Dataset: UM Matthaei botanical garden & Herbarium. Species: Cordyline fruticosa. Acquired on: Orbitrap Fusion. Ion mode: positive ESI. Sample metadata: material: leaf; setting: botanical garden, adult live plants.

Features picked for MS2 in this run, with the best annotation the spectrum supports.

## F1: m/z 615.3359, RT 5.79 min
64.0083 | 1
78.9944 | 1
245.0632 | 10 C8H14NaO7+
289.0528 | 49 C9H14NaO9+
349.2715 | 12 C20H38NaO3+
367.2815 | 15 C20H40NaO4+
471.4554 | 2
529.3361 | 6 C26H50NaO9+ loss of C3H2O3
571.3464 | 35 C28H52NaO10+ loss of CO2
615.3347 | 100 C29H52NaO12+ (precursor)
Call: C29H52NaO12+; most likely C29H52O12 as [M+Na]+. No structure assigned.

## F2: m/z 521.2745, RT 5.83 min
85.0289 | 7 C4H5O2+
97.0288 | 2
99.0445 | 2
105.0186 | 4 C3H5O4+
107.0859 | 2
109.0287 | 4 C6H5O2+
121.1014 | 2
127.0391 | 12
133.1011 | 2
135.1169 | 2
145.0495 | 4 C6H9O4+
145.1012 | 5 C11H13+
147.1169 | 11 C11H15+
159.0288 | 4 C6H7O5+
159.1169 | 6 C12H15+
161.1325 | 6 C12H17+
173.1325 | 5 C13H17+
231.0500 | 3
255.2106 | 100 C19H27+
271.2039 | 2
273.2215 | 2
521.2737 | 5 C28H41O9+ (precursor)
Call: Tentative composition C28H41O9+.

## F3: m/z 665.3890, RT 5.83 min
69.0705 | 3 C5H9+
85.0289 | 6 C4H5O2+
105.0186 | 3
109.0288 | 3
115.0757 | 2 C6H11O2+
127.0391 | 8
145.0495 | 4 C6H9O4+
145.1011 | 3 C11H13+
147.1168 | 5 C11H15+
159.0288 | 3 C6H7O5+
159.1168 | 3 C12H15+
161.1323 | 3 C12H17+
173.1325 | 2 C13H17+
231.0500 | 4 C9H11O7+
255.2105 | 100 C19H27+
257.2261 | 2
273.2212 | 14 C19H29O+
285.2570 | 2 C21H33+
399.3248 | 2
503.2632 | 2
521.2745 | 26 C28H41O9+
665.3903 | 3 C36H57O11+ (precursor)
Call: Level 3: related to the [M+H]+ ion of Timosaponin a1, CC1CCC2(OC1)OC1CC3C4CCC5CC(OC6OC(CO)C(O)C(O)C6O)CCC5(C)C4CCC3(C)C1C2C, with +C3H2O3 (+86.0004 Da). So [M+H]+ of C36H56O11. Treat the relationship as a lead only.

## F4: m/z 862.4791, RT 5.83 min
85.0290 | 6 C4H5O2+
105.0185 | 3
109.0287 | 3
115.0757 | 8 C6H11O2+
127.0392 | 6
145.0497 | 4 C6H9O4+
145.1012 | 2
147.1171 | 4
159.0287 | 2
161.1323 | 2
167.1068 | 3
231.0504 | 4
255.2106 | 100 C19H27+
273.2212 | 24 C19H29O+
285.2576 | 3
381.3145 | 2
399.3259 | 7 C27H43O2+
417.3365 | 5 C27H45O3+
503.2655 | 3
521.2745 | 65 C28H41O9+
665.3891 | 18 C36H57O11+
827.4411 | 9 C42H67O16+ loss of H2O + NH3
Call: C42H72NO17+; most likely C42H68O17 as [M+NH4]+. No structure assigned. Class: Steroids and steroid derivatives.

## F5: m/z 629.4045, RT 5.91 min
83.0497 | 22 C5H7O+
85.0289 | 46 C4H5O2+
95.0861 | 2
109.1015 | 1
111.0443 | 22 C6H7O2+
127.0390 | 8
129.0547 | 13 C6H9O3+
133.1011 | 2
145.1009 | 1
157.1010 | 2
159.1168 | 2
171.0651 | 100 C8H11O4+
185.1326 | 2
209.1329 | 1
223.1484 | 2
231.0857 | 4
251.1787 | 3
253.1946 | 2
269.1898 | 4
363.3049 | 8 C27H39+
381.3146 | 12 C27H41O+
611.3961 | 2
Call: The ion is C37H57O8+. Class: Steroids and steroid derivatives.
Structure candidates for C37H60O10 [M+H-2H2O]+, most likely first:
- CC(=O)OC1C(OC2CC3C4CC=C5CC(O)CCC5(C)C4C(O)CC3(C)C2C(C)C(O)CCC(C)C)OC(C)C(O)C1OC(C)=O (10%)
- not listed (90%)

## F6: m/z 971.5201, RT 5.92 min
83.0497 | 12 C5H7O+
85.0289 | 32 C4H5O2+
91.0395 | 2
111.0443 | 17 C6H7O2+
127.0390 | 8
129.0546 | 7 C6H9O3+
145.0495 | 3
145.1013 | 3
155.0856 | 2
157.1011 | 4
163.0605 | 3
171.0651 | 100 C8H11O4+
231.0862 | 16 C10H15O6+
251.1791 | 5 C19H23+
253.1948 | 11 C19H25+
269.1902 | 6 C19H25O+
271.2062 | 8 C19H27O+
281.2249 | 3
353.3208 | 3
363.3042 | 28 C27H39+
381.3149 | 34 C27H41O+
399.3257 | 7 C27H43O2+
Call: The ion is C49H79O19+. Class: Steroids and steroid derivatives.

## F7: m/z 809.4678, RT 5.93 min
81.0704 | 2
83.0497 | 20 C5H7O+
85.0289 | 40 C4H5O2+
111.0443 | 18 C6H7O2+
127.0392 | 6
129.0548 | 11 C6H9O3+
155.0854 | 2
157.1007 | 3
159.1166 | 3
171.0651 | 100 C8H11O4+
211.1477 | 2
231.0862 | 10 C10H15O6+
251.1793 | 5 C19H23+
253.1953 | 10 C19H25+
255.1742 | 2
269.1902 | 5 C19H25O+
271.2060 | 6 C19H27O+
281.2263 | 4 C21H29+
299.2371 | 2
363.3043 | 19 C27H39+
381.3149 | 23 C27H41O+
399.3256 | 7 C27H43O2+
Call: The ion is C43H69O14+. Class: Steroids and steroid derivatives.

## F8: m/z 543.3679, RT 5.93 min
69.0706 | 6 C5H9+
81.0702 | 6 C6H9+
85.0290 | 20 C4H5O2+
95.0860 | 7 C7H11+
97.0288 | 6 C5H5O2+
109.1013 | 7 C8H13+
127.0394 | 7
145.0493 | 6 C6H9O4+
145.1011 | 6 C11H13+
157.1012 | 11 C12H13+
159.1166 | 8 C12H15+
183.1170 | 6 C14H15+
209.1321 | 6 C16H17+
237.1631 | 7 C18H21+
251.1794 | 13 C19H23+
253.1953 | 9 C19H25+
269.1898 | 13 C19H25O+
363.3043 | 100 C27H39+
379.3003 | 6 C27H39O+
381.3150 | 49 C27H41O+
525.3576 | 9 C33H49O5+ loss of H2O
543.3731 | 29 C33H51O6+ (precursor)
Call: The ion is C33H51O6+. Class: Steroids and steroid derivatives.

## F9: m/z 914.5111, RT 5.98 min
109.0288 | 3
123.0444 | 2
127.0392 | 4
141.0546 | 21 C7H9O3+
145.0496 | 2
159.0652 | 64 C7H11O4+
159.1170 | 2
181.1224 | 2
253.1951 | 3
255.2106 | 73 C19H27+
267.0861 | 3
271.2054 | 5 C19H27O+
273.2212 | 36 C19H29O+
285.0964 | 9 C13H17O7+
303.1075 | 10 C13H19O8+
397.3089 | 5 C27H41O2+
415.3218 | 4
521.2873 | 3
539.2996 | 5
557.3113 | 11 C32H45O8+
575.3214 | 100 C32H47O9+
717.4200 | 3
Call: C46H76NO17+; most likely C46H72O17 as [M+NH4]+. No structure assigned.

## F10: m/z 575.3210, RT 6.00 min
61.9061 | 6
69.0705 | 6 C5H9+
84.0337 | 5
85.0288 | 10 C4H5O2+
119.9464 | 6
127.0390 | 11
133.9257 | 7
141.0545 | 31 C7H9O3+
147.1169 | 14 C11H15+
159.0655 | 70 C7H11O4+
159.1166 | 8 C12H15+
163.0912 | 6
253.1954 | 19 C19H25+
255.2106 | 100 C19H27+
271.2051 | 19 C19H27O+
273.2224 | 11 C19H29O+
300.7961 | 7
337.8923 | 9
451.2700 | 13 C25H39O7+
Call: The ion is C32H47O9+.

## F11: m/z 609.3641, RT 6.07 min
66.9725 | 4
85.0289 | 10 C4H5O2+
95.0860 | 9 C7H11+
125.0964 | 7 C8H13O+
147.1169 | 16 C11H15+
159.1174 | 9 C12H15+
161.1317 | 7 C12H17+
243.2106 | 14 C18H27+
253.1949 | 64 C19H25+
271.2058 | 79 C19H27O+
289.2162 | 53 C19H29O2+
337.8926 | 10
451.2695 | 100 C25H39O7+
493.9944 | 5
504.4059 | 5
609.3656 | 12 C33H53O10+ (precursor)
Call: C33H53O10+; most likely C33H52O10 as [M+H]+. No structure assigned. Class: Steroids and steroid derivatives.

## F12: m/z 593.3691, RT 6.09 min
85.0289 | 7 C4H5O2+
109.1015 | 3
127.0391 | 4
145.0499 | 6 C6H9O4+
145.1015 | 3
147.1168 | 4
159.1164 | 3
161.1325 | 4
163.1116 | 3
173.1322 | 3
251.1803 | 3
253.1946 | 4
255.2106 | 100 C19H27+
271.2055 | 5 C19H27O+
273.2214 | 41 C19H29O+
285.0766 | 3
337.8704 | 4
345.0975 | 5
395.2950 | 5 C27H39O2+
413.3049 | 5 C27H41O3+
435.2744 | 20 C25H39O6+
593.3710 | 4 C33H53O9+ (precursor)
Call: C33H53O9+; most likely C33H52O9 as [M+H]+. No structure assigned.
Structure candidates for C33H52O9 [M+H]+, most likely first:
- CC1CCC2(OC1)OC1CC3C4CCC5CC(OC(=O)C(O)C(O)C(O)C(O)C=O)CCC5(C)C4CCC3(C)C1C2C (20%)
- CC1CCC2(OC1)OC1CC3C4CCC5CC(OC6OC(C(=O)O)C(O)C(O)C6O)CCC5(C)C4CCC3(C)C1C2C (in silico) (9%)
- not listed (71%)

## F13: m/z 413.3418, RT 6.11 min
69.0706 | 12 C5H9+
81.0705 | 11 C6H9+
95.0860 | 28 C7H11+
109.1017 | 11 C8H13+
121.1015 | 11 C9H13+
133.1016 | 10 C10H13+
139.0753 | 26 C8H11O2+
145.1013 | 10 C11H13+
147.1164 | 14 C11H15+
157.1011 | 12 C12H13+
159.1169 | 19 C12H15+
173.1330 | 12 C13H17+
185.1328 | 10 C14H17+
237.1633 | 11
251.1800 | 10
253.1950 | 34 C19H25+
269.1897 | 25 C19H25O+
271.2058 | 56 C19H27O+
281.2270 | 12 C21H29+
377.3205 | 51 C28H41+ loss of 2 H2O
395.3314 | 68 C28H43O+ loss of H2O
413.3423 | 100 C28H45O2+ (precursor)
Call: The ion is C28H45O2+. Class: Steroids and steroid derivatives.
Structure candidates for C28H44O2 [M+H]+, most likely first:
- 1alpha-hydroxyvitamin D2, C=C1C(=CC=C2CCCC3(C)C2CCC3C(C)C=CC(C)C(C)C)CC(O)CC1O (39%)
- not listed (61%)

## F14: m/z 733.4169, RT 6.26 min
97.0287 | 9 C5H5O2+
109.0288 | 9 C6H5O2+
109.0653 | 6 C7H9O+
123.0442 | 8 C7H7O2+
127.0392 | 13
139.0754 | 8 C8H11O2+
141.0546 | 37 C7H9O3+
145.1014 | 4 C11H13+
159.0655 | 40 C7H11O4+
167.1066 | 8 C10H15O2+
241.1954 | 12 C18H25+
242.9253 | 4
251.1794 | 31 C19H23+
267.0853 | 4 C13H15O6+
269.1900 | 64 C19H25O+
285.0977 | 4 C13H17O7+
287.2003 | 100 C19H27O2+
303.1079 | 6 C13H19O8+
311.9012 | 4
395.2934 | 4 C27H39O2+
431.3167 | 20 C27H43O4+
733.4231 | 4 C40H61O12+ (precursor)
Call: The ion is C40H61O12+. Class: Steroids and steroid derivatives.

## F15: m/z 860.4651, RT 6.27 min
69.0339 | 4 C4H5O+
85.0289 | 6 C4H5O2+
96.9822 | 5
105.0191 | 6 C3H5O4+
127.0391 | 7
255.2108 | 100 C19H27+
273.2221 | 26 C19H29O+
285.2568 | 5 C21H33+
337.8743 | 8
337.9467 | 5 C4H4NO17+
415.3192 | 10 C27H43O3+
513.4847 | 6
521.2740 | 84 C28H41O9+
524.6026 | 6
681.3821 | 54 C36H57O12+
Call: C42H70NO17+; most likely C42H66O17 as [M+NH4]+. No structure assigned.

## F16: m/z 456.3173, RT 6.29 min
57.0344 | 1
59.0499 | 39 C3H7O+
103.0757 | 13 C5H11O2+
115.0756 | 2
117.0913 | 9 C6H13O2+
131.0703 | 100 C6H11O3+
175.1329 | 3
189.1119 | 4 C9H17O4+
247.1530 | 1
439.2885 | 2
Call: C21H46NO9+; most likely C21H42O9 as [M+NH4]+. No structure assigned. Class: Organooxygen compounds.
Structure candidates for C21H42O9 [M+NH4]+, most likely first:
- CC(O)COC(C)COC(C)COC(C)COC(C)COC(C)COC(C)C(=O)O (in silico) (15%)
- CC(O)COC(C)COC(C)COC(C)COC(C)COC(C)COCCC(=O)O (5%)
- not listed (80%)

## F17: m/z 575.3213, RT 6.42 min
95.0860 | 4 C7H11+
97.0289 | 6 C5H5O2+
99.0082 | 4
109.0286 | 6 C6H5O2+
123.0440 | 8 C7H7O2+
127.0391 | 8
141.0547 | 39 C7H9O3+
145.1015 | 10 C11H13+
147.1167 | 11 C11H15+
159.0652 | 64 C7H11O4+
159.1171 | 7 C12H15+
161.1325 | 5 C12H17+
173.1327 | 6 C13H17+
253.1947 | 5 C19H25+
255.2107 | 100 C19H27+
267.0863 | 4
271.2061 | 5 C19H27O+
273.2216 | 8 C19H29O+
285.0967 | 11 C13H17O7+
303.1072 | 5 C13H19O8+
557.3101 | 4
575.3256 | 4 C32H47O9+ (precursor)
Call: The ion is C32H47O9+.

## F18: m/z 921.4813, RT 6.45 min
601.3721 | 6
619.3835 | 2
741.4166 | 6 C40H62NaO11+
745.4153 | 2
763.4240 | 17
781.4364 | 8
903.4707 | 100 C46H72NaO16+ loss of H2O
921.4810 | 50 C46H74NaO17+ (precursor)
Call: C46H74NaO17+; most likely C46H74O17 as [M+Na]+. No structure assigned. This ion alone may not settle the call.

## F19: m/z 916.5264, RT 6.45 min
109.0287 | 4
115.0759 | 3
123.0442 | 3
127.0389 | 7
141.0547 | 24 C7H9O3+
145.0501 | 4
159.0652 | 63 C7H11O4+
253.1954 | 4
255.2106 | 100 C19H27+
267.0862 | 4
271.2057 | 5 C19H27O+
273.2212 | 67 C19H29O+
285.0962 | 13 C13H17O7+
303.1072 | 8 C13H19O8+
399.3260 | 9 C27H43O2+
417.3362 | 7 C27H45O3+
539.3008 | 6
557.3114 | 8
575.3215 | 82 C32H47O9+
719.4360 | 15 C40H63O11+
747.2345 | 3
881.4868 | 3
Call: C46H78NO17+; most likely C46H74O17 as [M+NH4]+. No structure assigned. Class: Steroids and steroid derivatives.

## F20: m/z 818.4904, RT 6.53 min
85.0291 | 7 C4H5O2+
127.0394 | 4
145.0498 | 7 C6H9O4+
145.1014 | 6 C11H13+
155.0855 | 4 C12H11+
157.1012 | 5 C12H13+
159.1172 | 4
163.0598 | 5 C6H11O5+
197.1329 | 4
237.1641 | 4
251.1795 | 6 C19H23+
253.1953 | 16 C19H25+
255.1739 | 7 C18H23O+
269.1892 | 15 C19H25O+
271.2057 | 27 C19H27O+
271.2391 | 4
281.2262 | 34 C21H29+
299.2366 | 16 C21H31O+
353.3213 | 9 C26H41+
363.3044 | 56 C27H39+
381.3148 | 100 C27H41O+
399.3254 | 23 C27H43O2+
Call: C41H72NO15+; most likely C41H68O15 as [M+NH4]+. No structure assigned. Class: Steroids and steroid derivatives.

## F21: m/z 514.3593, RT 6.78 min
59.0499 | 49 C3H7O+
103.0758 | 14 C5H11O2+
115.0756 | 3
117.0913 | 9 C6H13O2+
131.0703 | 100 C6H11O3+
175.1329 | 3
189.1124 | 5 C9H17O4+
247.1538 | 1
305.1941 | 1
Call: C24H52NO10+; most likely C24H48O10 as [M+NH4]+. No structure assigned.
Structure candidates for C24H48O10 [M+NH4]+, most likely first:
- CC(O)COC(C)COC(C)COC(C)COC(C)COC(C)COC(C)COC(C)C(=O)O (in silico) (16%)
- CC(O)COC(C)COC(C)COC(C)C(=O)OC(C)COC(C)COC(C)COC(C)CO (8%)
- CC(O)COC(C)COC(C)COC(C)COC(C)COC(C)COC(C)COCCC(=O)O (4%)
- not listed (72%)

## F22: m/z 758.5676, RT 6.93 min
124.9999 | 3
127.0394 | 3
145.0495 | 6 C6H9O4+
147.1169 | 5 C11H15+
163.0604 | 2
184.0733 | 100 C5H15NO4P+
185.0767 | 4
186.0777 | 2
253.1949 | 12 C19H25+
254.1986 | 12
271.2056 | 22 C19H27O+
272.2090 | 21
289.2162 | 10 C19H29O2+
290.2195 | 9
416.3239 | 2
433.2586 | 2
434.2619 | 4
451.2681 | 9
452.2721 | 14
596.3879 | 2
614.3247 | 5
758.5679 | 9 C42H81NO8P+ (precursor)
Call: [M+H]+ of PC 34:2, C42H80NO8P (rule-based lipid annotation). Only the total of carbons and double bonds is known.

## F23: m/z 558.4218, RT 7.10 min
57.0343 | 5 C3H5O+
59.0499 | 100 C3H7O+
61.0528 | 1
99.0812 | 3
101.0967 | 4 C6H13O+
115.0754 | 6 C6H11O2+
117.0912 | 63 C6H13O2+
139.8573 | 1
175.1329 | 25 C9H19O3+
194.0125 | 1
217.2316 | 1
233.1751 | 9 C12H25O4+
299.7327 | 2
308.3498 | 1
418.9663 | 2
440.1056 | 1
457.9319 | 2
Call: C27H56O10, seen as [M+NH4]+; assigned to PPG (9), CC(O)COC(C)COC(C)COC(C)COC(C)COC(C)COC(C)COC(C)COC(C)CO. Class: Organooxygen compounds.
Structure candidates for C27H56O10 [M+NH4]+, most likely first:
- PPG (9), CC(O)COC(C)COC(C)COC(C)COC(C)COC(C)COC(C)COC(C)COC(C)CO (96%)
- not listed (4%)

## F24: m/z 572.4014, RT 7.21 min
79.0548 | 3
81.0704 | 5 C6H9+
83.0860 | 10 C6H11+
84.0894 | 2
91.0548 | 2
93.0704 | 6 C7H9+
95.0859 | 6 C7H11+
97.1016 | 9 C7H13+
103.0755 | 9 C5H11O2+
105.0701 | 2
107.0857 | 3
109.1015 | 4
111.1172 | 4
115.0753 | 3
117.0911 | 9 C6H13O2+
121.1014 | 4 C9H13+
131.0703 | 100 C6H11O3+
135.1169 | 3
175.1335 | 3
189.1120 | 7 C9H17O4+
247.1543 | 5 C12H23O5+
555.3717 | 3
Call: C27H58NO11+; most likely C27H54O11 as [M+NH4]+. No structure assigned.
Structure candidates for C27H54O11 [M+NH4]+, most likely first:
- CC(O)COC(C)COC(C)COC(C)COC(C)COC(C)COC(C)COC(C)COC(C)C(=O)O (in silico) (12%)
- CC(O)COC(C)COC(C)COC(C)COC(C)COC(C)COC(C)COC(C)COCCC(=O)O (5%)
- CC(O)COC(C)COC(C)COC(C)C(=O)OC(C)COC(C)COC(C)COC(C)COC(C)CO (5%)
- not listed (78%)

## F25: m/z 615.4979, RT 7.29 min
67.0550 | 9 C5H7+
69.0706 | 9 C5H9+
81.0704 | 13 C6H9+
83.0860 | 8 C6H11+
93.0704 | 7 C7H9+
95.0859 | 19 C7H11+
97.1015 | 7 C7H13+
107.0858 | 8 C8H11+
109.1016 | 15 C8H13+
121.1013 | 10 C9H13+
123.1169 | 9 C9H15+
135.1170 | 10 C10H15+
145.1010 | 7 C11H13+
163.1477 | 8 C12H19+
173.1322 | 7 C13H17+
259.2056 | 7 C18H27O+
261.2205 | 13 C18H29O+
335.2588 | 14 C21H35O3+
337.2738 | 21 C21H37O3+
523.4501 | 7 C36H59O2+ loss of C3H8O3
597.4874 | 13 C39H65O4+ loss of H2O
615.4972 | 100 C39H67O5+ (precursor)
Call: The ion is C39H67O5+. Class: Glycerolipids.
